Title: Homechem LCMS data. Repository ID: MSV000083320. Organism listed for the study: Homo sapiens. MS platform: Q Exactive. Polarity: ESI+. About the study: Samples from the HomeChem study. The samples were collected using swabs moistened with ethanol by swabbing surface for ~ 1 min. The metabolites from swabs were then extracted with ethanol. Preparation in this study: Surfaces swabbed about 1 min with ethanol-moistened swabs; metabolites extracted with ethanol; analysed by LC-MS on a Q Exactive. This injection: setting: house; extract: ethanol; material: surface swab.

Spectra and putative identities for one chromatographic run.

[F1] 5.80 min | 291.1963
165.091 999 C10H13O2+
291.196 282 C18H27O3+ precursor
107.086 204 C8H11+
245.190 177 C17H25O+ loss of CH2O2
79.055 161 C6H7+
93.070 149 C7H9+
151.112 128 C10H15O+
109.101 127 C8H13+
81.070 122 C6H9+
193.123 85 C12H17O2+ loss of C6H10O
125.096 84
171.102 84 C9H15O3+
135.081 84
95.086 82 C7H11+
177.128 66 C12H17O+
91.054 63 C7H7+
99.081 61 C6H11O+
263.201 54 C17H27O2+ loss of CO
Annotation?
Ion formula C18H27O3+; adduct and structure open. Estimated probability 1.00.

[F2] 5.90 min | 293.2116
293.211 999 C18H29O3+ precursor
275.201 441 C18H27O2+ loss of H2O
81.070 361 C6H9+
95.086 354 C7H11+
107.086 335 C8H11+
93.070 290 C7H9+
149.096 285 C10H13O+
151.112 266 C10H15O+
95.049 239 C6H7O+
119.086 229 C9H11+
109.101 218 C8H13+
133.101 217 C10H13+
121.101 210
79.055 210 C6H7+
91.054 185 C7H7+
107.049 176 C7H7O+
137.096 173 C9H13O+
131.086 169 C10H11+
Best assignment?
Ion formula C18H29O3+; adduct and structure open. Estimated probability 1.00.

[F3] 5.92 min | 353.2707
95.086 999 C7H11+
81.070 998 C6H9+
169.123 699 C10H17O2+
109.101 681 C8H13+
183.138 556 C11H19O2+
353.270 483 C21H37O4+ precursor
121.101 375
279.232 374 C18H31O2+ loss of C3H6O2
107.086 364 C8H11+
93.070 356 C7H9+
135.117 353 C10H15+
169.159 290 C11H21O+
79.055 268 C6H7+
251.237 263 C17H31O+
123.117 235 C9H15+
83.086 191 C6H11+
127.112 190 C8H15O+
97.101 186 C7H13+
What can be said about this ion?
Ion formula C21H37O4+; adduct and structure open. Estimated probability 1.00.

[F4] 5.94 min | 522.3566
184.074 999 C5H15NO4P+
104.107 725 C5H14NO+
86.097 236 C5H12N+
522.356 166 C26H53NO7P+ precursor
125.000 108 C2H6O4P+
504.346 74 C26H51NO6P+ loss of H2O
339.290 23
Which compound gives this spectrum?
[M+H]+ of LPC 18:1, C26H52NO7P (rule-based lipid annotation).

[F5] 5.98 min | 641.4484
95.086 999 C7H11+
137.133 728 C10H17+
109.101 576 C8H13+
623.435 571 C32H63O11+ loss of H2O
107.086 537 C8H11+
81.070 528 C6H9+
93.070 478 C7H9+
121.101 432
105.070 404 C8H9+
435.327 397
125.096 385
119.086 378 C9H11+
605.424 365 C32H61O10+ loss of 2 H2O
133.101 346 C10H13+
83.086 338 C6H11+
135.117 317 C10H15+
159.117 315 C12H15+
145.101 278 C11H13+
Annotation?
Best formula C32H64O12 as [M+H]+; not identified further.

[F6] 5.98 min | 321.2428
275.201 999 C18H27O2+ loss of C2H6O
107.049 848 C7H7O+
163.112 701 C11H15O+
93.070 658 C7H9+
81.070 641 C6H9+
95.086 619 C7H11+
321.243 576 C20H33O3+ precursor
149.096 531 C10H13O+
107.086 524 C8H11+
151.112 524 C10H15O+
79.055 472 C6H7+
83.086 464 C6H11+
119.086 460 C9H11+
133.101 430 C10H13+
95.049 429 C6H7O+
105.070 427 C8H9+
159.117 409 C12H15+
177.128 407 C12H17O+
Identity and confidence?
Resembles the [M+H]+ spectrum of FA 18:4;O (m/z 293.2111); the precursor differs by +C2H4. That gives C20H32O3 ([M+H]+). Most simply C2H4 more (chain two carbons longer, or two methyls), position undetermined. Treat the relationship as a lead only.

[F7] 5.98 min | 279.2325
81.070 999 C6H9+
95.086 934 C7H11+
109.101 361 C8H13+
279.232 344 C18H31O2+ precursor
93.070 250 C7H9+
107.086 217 C8H11+
123.117 193 C9H15+
121.101 159
137.133 140 C10H17+
135.117 135 C10H15+
79.055 123 C6H7+
173.133 112
149.096 107 C10H13O+
131.086 104 C10H11+
149.133 88 C11H17+
145.101 78 C11H13+
135.081 75
261.222 75 C18H29O+ loss of H2O
Which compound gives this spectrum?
[M+H]+ of FA 18:3, C18H30O2; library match, given at the level the spectrum supports.

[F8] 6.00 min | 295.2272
277.217 999 C18H29O2+ loss of H2O
93.070 742 C7H9+
81.070 715 C6H9+
95.086 662 C7H11+
295.228 632 C18H31O3+ precursor
107.086 546 C8H11+
133.101 427 C10H13+
109.101 427 C8H13+
79.055 416 C6H7+
135.117 413 C10H15+
121.101 398
119.086 343 C9H11+
83.086 341 C6H11+
111.081 331 C7H11O+
105.070 311 C8H9+
91.054 310 C7H7+
97.101 302 C7H13+
151.112 286 C10H15O+
What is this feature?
Ion formula C18H31O3+; adduct and structure open. Estimated probability 1.00.
